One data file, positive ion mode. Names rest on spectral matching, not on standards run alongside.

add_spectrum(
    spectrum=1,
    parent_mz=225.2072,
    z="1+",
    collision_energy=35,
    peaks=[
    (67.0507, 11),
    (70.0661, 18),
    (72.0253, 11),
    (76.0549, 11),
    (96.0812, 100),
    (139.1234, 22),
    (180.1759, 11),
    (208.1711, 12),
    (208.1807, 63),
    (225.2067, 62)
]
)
Ion C12H25N4+, likely [M+H]+ of C12H24N4; structure open. Retention time: 10.6 min.
Peaks: 225.2067 C12H25N4+ (precursor); 208.1807 C12H22N3+ (loss of NH3); 139.1234 C8H15N2+ (loss of C4H10N2); 96.0812 C6H10N+; 70.0661 C4H8N+
Ranked candidates for C12H24N4 [M+H]+: CC1CC2NC(C)NC3NC(C)CC(N1)C23 (0.14); 5,12-dimethyl-1,4,8,11-tetrazacyclotetradeca-4,11-diene, CC1=NCCNCCC(C)=NCCNCC1 (0.10); CC1CC2NC(C)CC3NC(C)CC(N1)N32 (0.04); something else (0.72)

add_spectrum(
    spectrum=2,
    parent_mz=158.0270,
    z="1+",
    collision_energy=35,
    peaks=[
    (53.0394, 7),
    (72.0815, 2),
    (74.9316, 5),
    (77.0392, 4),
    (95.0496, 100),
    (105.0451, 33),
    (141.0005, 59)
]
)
[M+H]+ of Benzenesulfonamide (C6H7NO2S); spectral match. N=S(=O)(O)c1ccccc1. Retention time: 10.4 min.
Peaks: 141.0005 C6H5O2S+ (loss of NH3); 95.0496 C6H7O+ (loss of HNOS); 77.0392 C6H5+ phenyl; 53.0394 C4H5+

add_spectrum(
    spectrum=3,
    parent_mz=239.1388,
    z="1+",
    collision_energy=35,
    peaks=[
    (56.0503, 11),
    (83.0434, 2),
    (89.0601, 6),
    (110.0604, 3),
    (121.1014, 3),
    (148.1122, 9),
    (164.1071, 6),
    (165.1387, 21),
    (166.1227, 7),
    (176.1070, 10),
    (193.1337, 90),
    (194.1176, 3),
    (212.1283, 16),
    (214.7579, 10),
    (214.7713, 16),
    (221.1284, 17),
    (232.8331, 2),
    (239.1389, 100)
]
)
The ion is C12H19N2O3+. Likely class: Carboxylic acids and derivatives. Retention time: 10.4 min.
Peaks: 239.1389 C12H19N2O3+ (precursor); 221.1284 C12H17N2O2+ (loss of H2O); 212.1283 C11H18NO3+ (loss of HCN); 193.1337 C11H17N2O+ (loss of CH2O2); 176.1070 C11H14NO+ (loss of CH5NO2); 166.1227 C10H16NO+ (loss of C2H3NO2); 165.1387 C10H17N2+ (loss of C2H2O3); 164.1071 C10H14NO+ (loss of C2H5NO2); 148.1122 C10H14N+ (loss of C2H5NO3); 56.0503 C3H6N+
Ranked candidates for C12H18N2O3 [M+H]+: O=C(O)C1C2CNCC(C2)C2CCCC(=O)N21 (0.04); 2-amino-6-(2-formyl-5-methylpyrrol-1-yl)hexanoic acid, Cc1ccc(C=O)n1CCCCC(N)C(=O)O (in silico) (0.04); O=C(O)C1CC2(CN1)CC1(CCCC1)NC2=O (0.03); something else (0.89)

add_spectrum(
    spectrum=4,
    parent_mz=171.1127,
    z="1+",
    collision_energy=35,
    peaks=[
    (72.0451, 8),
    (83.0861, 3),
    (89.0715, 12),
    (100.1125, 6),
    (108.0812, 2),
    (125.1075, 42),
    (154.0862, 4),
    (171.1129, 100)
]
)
Ion C8H15N2O2+, likely [M+H]+ of C8H14N2O2; structure open. Likely class: Carboxylic acids and derivatives. Retention time: 10.5 min.
Peaks: 171.1129 C8H15N2O2+ (precursor); 154.0862 C8H12NO2+ (loss of NH3); 125.1075 C7H13N2+ (loss of CH2O2); 108.0812 C7H10N+ (loss of CH5NO2); 100.1125 C6H14N+ (loss of C2HNO2); 89.0715 C3H9N2O+ (loss of C5H6O); 83.0861 C6H11+ (loss of C2H4N2O2); 72.0451 C3H6NO+ (loss of C5H9NO)

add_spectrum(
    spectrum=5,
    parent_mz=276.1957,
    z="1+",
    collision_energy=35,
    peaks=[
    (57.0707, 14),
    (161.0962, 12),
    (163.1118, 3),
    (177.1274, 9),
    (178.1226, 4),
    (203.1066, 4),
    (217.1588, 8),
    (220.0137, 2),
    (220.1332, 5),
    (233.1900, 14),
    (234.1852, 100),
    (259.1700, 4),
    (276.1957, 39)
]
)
The ion is C17H26NO2+. Retention time: 10.7 min.
Peaks: 276.1957 C17H26NO2+ (precursor); 259.1700 C17H23O2+ (loss of NH3); 234.1852 C15H24NO+ (loss of C2H2O); 233.1900 C16H25O+ (loss of HNCO); 220.1332 C13H18NO2+ (loss of C4H8); 217.1588 C15H21O+ (loss of C2H5NO); 177.1274 C12H17O+ (loss of C5H9NO); 161.0962 C11H13O+; 57.0707 C4H9+
Ranked candidates for C17H25NO2 [M+H]+: CC(C)(C)c1cc(C2CC(=O)N2)cc(C(C)(C)C)c1O (in silico) (0.10); 3-(3,5-ditert-butyl-2-hydroxyphenyl)prop-2-enamide, CC(C)(C)c1cc(C=CC(N)=O)c(O)c(C(C)(C)C)c1 (0.03); something else (0.87)

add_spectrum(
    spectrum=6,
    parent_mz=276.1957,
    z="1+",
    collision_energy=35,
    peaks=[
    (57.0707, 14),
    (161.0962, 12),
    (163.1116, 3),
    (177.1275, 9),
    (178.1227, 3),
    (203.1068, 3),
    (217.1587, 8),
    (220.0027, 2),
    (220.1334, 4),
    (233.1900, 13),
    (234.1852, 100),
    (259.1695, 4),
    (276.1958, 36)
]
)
The ion is C17H26NO2+. Retention time: 10.6 min.
Peaks: 276.1958 C17H26NO2+ (precursor); 234.1852 C15H24NO+ (loss of C2H2O); 233.1900 C16H25O+ (loss of HNCO); 217.1587 C15H21O+ (loss of C2H5NO); 177.1275 C12H17O+ (loss of C5H9NO); 161.0962 C11H13O+; 57.0707 C4H9+
Ranked candidates for C17H25NO2 [M+H]+: CC(C)(C)c1cc(C2CC(=O)N2)cc(C(C)(C)C)c1O (in silico) (0.10); 3-(3,5-ditert-butyl-2-hydroxyphenyl)prop-2-enamide, CC(C)(C)c1cc(C=CC(N)=O)c(O)c(C(C)(C)C)c1 (0.03); something else (0.87)

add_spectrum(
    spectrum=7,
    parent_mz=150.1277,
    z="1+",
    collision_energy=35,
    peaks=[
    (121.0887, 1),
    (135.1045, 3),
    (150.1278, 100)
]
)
The ion is C10H16N+. Retention time: 10.4 min.
Peaks: 150.1278 C10H16N+ (precursor); 135.1045 C9H13N+•; 121.0887 C8H11N+•

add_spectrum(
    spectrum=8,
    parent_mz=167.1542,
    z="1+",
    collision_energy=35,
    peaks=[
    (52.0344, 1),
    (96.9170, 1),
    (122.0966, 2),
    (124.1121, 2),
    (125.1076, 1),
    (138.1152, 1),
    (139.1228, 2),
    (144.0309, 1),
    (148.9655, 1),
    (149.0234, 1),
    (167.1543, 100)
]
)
The ion is C10H19N2+. Retention time: 10.4 min.
Peaks: 167.1543 C10H19N2+ (precursor); 139.1228 C8H15N2+ (loss of C2H4); 125.1076 C7H13N2+ (loss of C3H6); 124.1121 C8H14N+ (loss of C2H5N); 122.0966 C8H12N+ (loss of C2H7N)

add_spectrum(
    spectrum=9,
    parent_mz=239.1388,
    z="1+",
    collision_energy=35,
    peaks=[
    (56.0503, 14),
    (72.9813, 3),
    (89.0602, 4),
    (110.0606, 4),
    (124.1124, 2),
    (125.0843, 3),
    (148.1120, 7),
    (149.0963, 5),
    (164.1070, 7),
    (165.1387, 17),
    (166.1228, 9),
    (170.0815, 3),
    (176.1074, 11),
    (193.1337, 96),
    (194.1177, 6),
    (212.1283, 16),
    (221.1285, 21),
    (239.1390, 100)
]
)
The ion is C12H19N2O3+. Likely class: Carboxylic acids and derivatives. Retention time: 10.2 min.
Peaks: 239.1390 C12H19N2O3+ (precursor); 221.1285 C12H17N2O2+ (loss of H2O); 212.1283 C11H18NO3+ (loss of HCN); 194.1177 C11H16NO2+ (loss of CH3NO); 193.1337 C11H17N2O+ (loss of CH2O2); 176.1074 C11H14NO+ (loss of CH5NO2); 166.1228 C10H16NO+ (loss of C2H3NO2); 165.1387 C10H17N2+ (loss of C2H2O3); 164.1070 C10H14NO+ (loss of C2H5NO2); 149.0963 C10H13O+ (loss of C2H6N2O2); 148.1120 C10H14N+ (loss of C2H5NO3); 110.0606 C6H8NO+; 56.0503 C3H6N+
Ranked candidates for C12H18N2O3 [M+H]+: O=C(O)C1C2CNCC(C2)C2CCCC(=O)N21 (0.04); 2-amino-6-(2-formyl-5-methylpyrrol-1-yl)hexanoic acid, Cc1ccc(C=O)n1CCCCC(N)C(=O)O (in silico) (0.04); O=C(O)C1CC2(CN1)CC1(CCCC1)NC2=O (0.03); something else (0.89)

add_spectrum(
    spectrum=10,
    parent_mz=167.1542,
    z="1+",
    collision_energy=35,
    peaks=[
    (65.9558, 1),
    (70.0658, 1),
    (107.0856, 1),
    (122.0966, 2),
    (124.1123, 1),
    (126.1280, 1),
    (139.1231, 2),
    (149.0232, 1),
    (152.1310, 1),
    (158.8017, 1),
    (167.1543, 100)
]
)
The ion is C10H19N2+. Retention time: 10.2 min.
Peaks: 167.1543 C10H19N2+ (precursor); 139.1231 C8H15N2+ (loss of C2H4); 126.1280 C8H16N+ (loss of C2H3N); 124.1123 C8H14N+ (loss of C2H5N); 122.0966 C8H12N+ (loss of C2H7N); 107.0856 C8H11+ (loss of C2H8N2); 70.0658 C4H8N+ (loss of C6H11N)

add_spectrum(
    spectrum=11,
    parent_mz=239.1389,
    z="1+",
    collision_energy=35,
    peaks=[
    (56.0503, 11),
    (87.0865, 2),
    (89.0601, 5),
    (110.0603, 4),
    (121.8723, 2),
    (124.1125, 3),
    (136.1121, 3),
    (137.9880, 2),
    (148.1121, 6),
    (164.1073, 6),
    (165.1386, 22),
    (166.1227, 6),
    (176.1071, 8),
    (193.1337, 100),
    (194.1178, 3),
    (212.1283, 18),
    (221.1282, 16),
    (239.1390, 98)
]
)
The ion is C12H19N2O3+. Likely class: Carboxylic acids and derivatives. Retention time: 10.6 min.
Peaks: 239.1390 C12H19N2O3+ (precursor); 221.1282 C12H17N2O2+ (loss of H2O); 212.1283 C11H18NO3+ (loss of HCN); 193.1337 C11H17N2O+ (loss of CH2O2); 176.1071 C11H14NO+ (loss of CH5NO2); 166.1227 C10H16NO+ (loss of C2H3NO2); 165.1386 C10H17N2+ (loss of C2H2O3); 164.1073 C10H14NO+ (loss of C2H5NO2); 148.1121 C10H14N+ (loss of C2H5NO3); 56.0503 C3H6N+
Ranked candidates for C12H18N2O3 [M+H]+: O=C(O)C1C2CNCC(C2)C2CCCC(=O)N21 (0.04); 2-amino-6-(2-formyl-5-methylpyrrol-1-yl)hexanoic acid, Cc1ccc(C=O)n1CCCCC(N)C(=O)O (in silico) (0.04); O=C(O)C1CC2(CN1)CC1(CCCC1)NC2=O (0.03); something else (0.89)

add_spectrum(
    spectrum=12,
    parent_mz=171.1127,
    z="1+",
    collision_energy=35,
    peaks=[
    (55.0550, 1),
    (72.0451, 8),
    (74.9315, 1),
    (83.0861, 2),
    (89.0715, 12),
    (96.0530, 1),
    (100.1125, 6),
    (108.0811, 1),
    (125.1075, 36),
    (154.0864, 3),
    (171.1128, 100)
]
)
Ion C8H15N2O2+, likely [M+H]+ of C8H14N2O2; structure open. Likely class: Carboxylic acids and derivatives. Retention time: 10.7 min.
Peaks: 171.1128 C8H15N2O2+ (precursor); 154.0864 C8H12NO2+ (loss of NH3); 125.1075 C7H13N2+ (loss of CH2O2); 100.1125 C6H14N+ (loss of C2HNO2); 89.0715 C3H9N2O+ (loss of C5H6O); 83.0861 C6H11+ (loss of C2H4N2O2); 72.0451 C3H6NO+ (loss of C5H9NO)

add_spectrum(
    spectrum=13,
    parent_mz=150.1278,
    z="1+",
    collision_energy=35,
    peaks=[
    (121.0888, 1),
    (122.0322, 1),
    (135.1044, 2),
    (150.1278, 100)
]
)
The ion is C10H16N+. Retention time: 10.6 min.
Peaks: 150.1278 C10H16N+ (precursor); 135.1044 C9H13N+•; 121.0888 C8H11N+•

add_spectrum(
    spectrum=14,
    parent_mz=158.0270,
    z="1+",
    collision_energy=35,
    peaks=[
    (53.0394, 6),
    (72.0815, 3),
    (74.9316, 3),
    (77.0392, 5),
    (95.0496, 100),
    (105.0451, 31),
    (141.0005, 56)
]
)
Putatively Benzenesulfonamide (C6H7NO2S, [M+H]+): c1ccccc1S(=N)(=O)O Stereochemistry is not determined. Retention time: 10.2 min.
Peaks: 141.0005 C6H5O2S+ (loss of NH3); 95.0496 C6H7O+ (loss of HNOS); 77.0392 C6H5+ phenyl; 53.0394 C4H5+

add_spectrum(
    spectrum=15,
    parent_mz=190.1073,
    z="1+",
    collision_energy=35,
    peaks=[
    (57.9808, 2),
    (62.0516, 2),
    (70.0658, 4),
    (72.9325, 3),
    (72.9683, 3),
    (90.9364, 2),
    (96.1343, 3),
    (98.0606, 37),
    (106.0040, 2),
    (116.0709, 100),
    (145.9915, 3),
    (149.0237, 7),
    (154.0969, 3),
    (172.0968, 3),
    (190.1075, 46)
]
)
The ion is C8H16NO4+. Likely class: Carboxylic acids and derivatives. Retention time: 10.6 min.
Peaks: 190.1075 C8H16NO4+ (precursor); 116.0709 C5H10NO2+ (loss of C3H6O2); 98.0606 C5H8NO+ (loss of C3H8O3)

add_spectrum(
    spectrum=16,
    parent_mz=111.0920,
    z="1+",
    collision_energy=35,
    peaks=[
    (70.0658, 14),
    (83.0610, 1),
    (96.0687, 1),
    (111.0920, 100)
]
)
The ion is C6H11N2+. Retention time: 10.4 min.
Peaks: 111.0920 C6H11N2+ (precursor); 83.0610 C4H7N2+ (loss of C2H4); 70.0658 C4H8N+ (loss of C2H3N)

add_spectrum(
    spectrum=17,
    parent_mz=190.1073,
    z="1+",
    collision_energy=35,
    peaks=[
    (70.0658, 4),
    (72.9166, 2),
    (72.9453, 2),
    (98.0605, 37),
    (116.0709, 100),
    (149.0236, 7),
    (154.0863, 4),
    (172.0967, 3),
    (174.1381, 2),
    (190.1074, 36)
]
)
The ion is C8H16NO4+. Likely class: Carboxylic acids and derivatives. Retention time: 10.4 min.
Peaks: 190.1074 C8H16NO4+ (precursor); 116.0709 C5H10NO2+ (loss of C3H6O2); 98.0605 C5H8NO+ (loss of C3H8O3)

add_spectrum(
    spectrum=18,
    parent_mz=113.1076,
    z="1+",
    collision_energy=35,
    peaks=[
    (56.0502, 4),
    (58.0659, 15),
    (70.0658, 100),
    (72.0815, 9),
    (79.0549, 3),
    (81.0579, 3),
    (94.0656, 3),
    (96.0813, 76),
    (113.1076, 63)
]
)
Ion C6H13N2+, likely [M+H]+ of C6H12N2; structure open. Retention time: 10.4 min.
Peaks: 113.1076 C6H13N2+ (precursor); 96.0813 C6H10N+ (loss of NH3); 72.0815 C4H10N+ (loss of C2H3N); 70.0658 C4H8N+ (loss of C2H5N); 58.0659 C3H8N+ (loss of C3H5N); 56.0502 C3H6N+ (loss of C3H7N)

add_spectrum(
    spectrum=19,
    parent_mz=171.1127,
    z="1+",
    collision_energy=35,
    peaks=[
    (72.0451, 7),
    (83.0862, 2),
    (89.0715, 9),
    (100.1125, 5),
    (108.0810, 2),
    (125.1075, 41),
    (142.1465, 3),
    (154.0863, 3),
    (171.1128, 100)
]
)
Ion C8H15N2O2+, likely [M+H]+ of C8H14N2O2; structure open. Likely class: Carboxylic acids and derivatives. Retention time: 10.3 min.
Peaks: 171.1128 C8H15N2O2+ (precursor); 154.0863 C8H12NO2+ (loss of NH3); 125.1075 C7H13N2+ (loss of CH2O2); 108.0810 C7H10N+ (loss of CH5NO2); 100.1125 C6H14N+ (loss of C2HNO2); 89.0715 C3H9N2O+ (loss of C5H6O); 83.0862 C6H11+ (loss of C2H4N2O2); 72.0451 C3H6NO+ (loss of C5H9NO)

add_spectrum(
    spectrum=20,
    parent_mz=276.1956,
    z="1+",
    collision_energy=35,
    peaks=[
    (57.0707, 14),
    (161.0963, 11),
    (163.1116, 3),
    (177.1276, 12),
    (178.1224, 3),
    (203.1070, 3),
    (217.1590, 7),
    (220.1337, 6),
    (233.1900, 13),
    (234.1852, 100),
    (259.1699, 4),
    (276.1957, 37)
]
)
The ion is C17H26NO2+. Retention time: 10.4 min.
Peaks: 276.1957 C17H26NO2+ (precursor); 259.1699 C17H23O2+ (loss of NH3); 234.1852 C15H24NO+ (loss of C2H2O); 233.1900 C16H25O+ (loss of HNCO); 220.1337 C13H18NO2+ (loss of C4H8); 217.1590 C15H21O+ (loss of C2H5NO); 177.1276 C12H17O+ (loss of C5H9NO); 161.0963 C11H13O+; 57.0707 C4H9+
Ranked candidates for C17H25NO2 [M+H]+: CC(C)(C)c1cc(C2CC(=O)N2)cc(C(C)(C)C)c1O (in silico) (0.10); 3-(3,5-ditert-butyl-2-hydroxyphenyl)prop-2-enamide, CC(C)(C)c1cc(C=CC(N)=O)c(O)c(C(C)(C)C)c1 (0.03); something else (0.87)

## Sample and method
Instrument: Q Exactive
Study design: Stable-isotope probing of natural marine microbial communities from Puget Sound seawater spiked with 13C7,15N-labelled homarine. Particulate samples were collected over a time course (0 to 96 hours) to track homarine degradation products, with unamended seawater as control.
Run type: blank
Method: HILIC positive mode DDA
Title: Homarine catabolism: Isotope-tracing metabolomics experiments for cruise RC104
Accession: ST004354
